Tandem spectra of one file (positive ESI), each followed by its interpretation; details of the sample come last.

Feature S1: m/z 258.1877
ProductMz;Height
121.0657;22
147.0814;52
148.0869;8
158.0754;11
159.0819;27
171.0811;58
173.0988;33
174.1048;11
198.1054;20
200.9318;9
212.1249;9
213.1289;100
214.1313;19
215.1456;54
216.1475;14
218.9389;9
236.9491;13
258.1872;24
Composition C17H24NO+; not identified further. Observed at 3.9 min.

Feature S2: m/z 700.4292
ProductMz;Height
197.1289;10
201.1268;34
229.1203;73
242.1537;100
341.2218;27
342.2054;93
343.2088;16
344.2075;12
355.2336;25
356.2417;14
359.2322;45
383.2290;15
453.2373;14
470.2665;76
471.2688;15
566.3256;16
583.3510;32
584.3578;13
Composition C32H58N7O10+; not identified further. Observed at 4.1 min.

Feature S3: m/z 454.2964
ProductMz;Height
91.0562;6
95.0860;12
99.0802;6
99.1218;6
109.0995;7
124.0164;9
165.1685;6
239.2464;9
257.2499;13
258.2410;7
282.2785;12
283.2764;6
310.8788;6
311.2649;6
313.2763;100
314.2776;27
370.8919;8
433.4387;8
Composition C21H45NO7P+; not identified further. Class: Glycerophospholipids. Observed at 6.1 min.

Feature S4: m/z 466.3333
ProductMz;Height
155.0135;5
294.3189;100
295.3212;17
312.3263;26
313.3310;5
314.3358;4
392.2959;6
Ion C23H49NO6P+, likely [M+H]+ of C23H48NO6P; structure open. Class: Glycerophospholipids. Observed at 7.0 min.
Structure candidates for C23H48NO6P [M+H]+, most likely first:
CCCCCCCCC=CCCCCCCCCNCCOP(=O)(O)OCC(O)CO (in silico): 0.09
other: 0.91

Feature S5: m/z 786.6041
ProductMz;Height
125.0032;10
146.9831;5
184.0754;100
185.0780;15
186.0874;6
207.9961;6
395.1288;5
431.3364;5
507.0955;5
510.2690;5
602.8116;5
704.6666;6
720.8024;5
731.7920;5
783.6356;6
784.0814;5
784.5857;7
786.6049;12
Composition C44H85NO8P+; not identified further. Observed at 7.3 min.

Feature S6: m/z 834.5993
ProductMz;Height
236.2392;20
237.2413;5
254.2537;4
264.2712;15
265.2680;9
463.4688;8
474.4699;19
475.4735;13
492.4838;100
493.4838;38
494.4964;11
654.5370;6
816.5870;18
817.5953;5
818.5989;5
Ion C44H84NO13+, likely [M+H]+ of C44H83NO13; structure open. Class: Sphingolipids. Observed at 8.6 min.

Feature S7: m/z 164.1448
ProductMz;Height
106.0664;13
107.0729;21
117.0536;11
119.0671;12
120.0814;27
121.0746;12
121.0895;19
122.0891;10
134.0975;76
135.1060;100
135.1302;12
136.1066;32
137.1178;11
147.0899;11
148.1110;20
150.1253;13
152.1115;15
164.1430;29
Ion C11H18N+, likely [M+H]+ of C11H17N; structure open. Observed at 10.4 min.

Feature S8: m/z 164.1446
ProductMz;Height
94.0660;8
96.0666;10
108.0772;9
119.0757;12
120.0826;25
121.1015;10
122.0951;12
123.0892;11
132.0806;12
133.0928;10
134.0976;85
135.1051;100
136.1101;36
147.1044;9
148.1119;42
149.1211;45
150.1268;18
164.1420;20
Ion C11H18N+, likely [M+H]+ of C11H17N; structure open. Observed at 11.0 min.

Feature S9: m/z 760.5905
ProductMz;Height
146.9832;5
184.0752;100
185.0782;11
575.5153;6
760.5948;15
[M+H]+ of PC 34:1, C42H82NO8P. Observed at 13.3 min.

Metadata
Organism or sample type: Homo sapiens
Acquired on: maXis
This injection: clinical group: cystic fibrosis; extract: ethyl acetate then methanol; method: Bruker maXis qTOF, positive mode, LC-MS/MS; material: sputum
Title: CF Sputum Samples Exacerbation Longitudinal
Tags: cystic fibrosis, sputum
Accession: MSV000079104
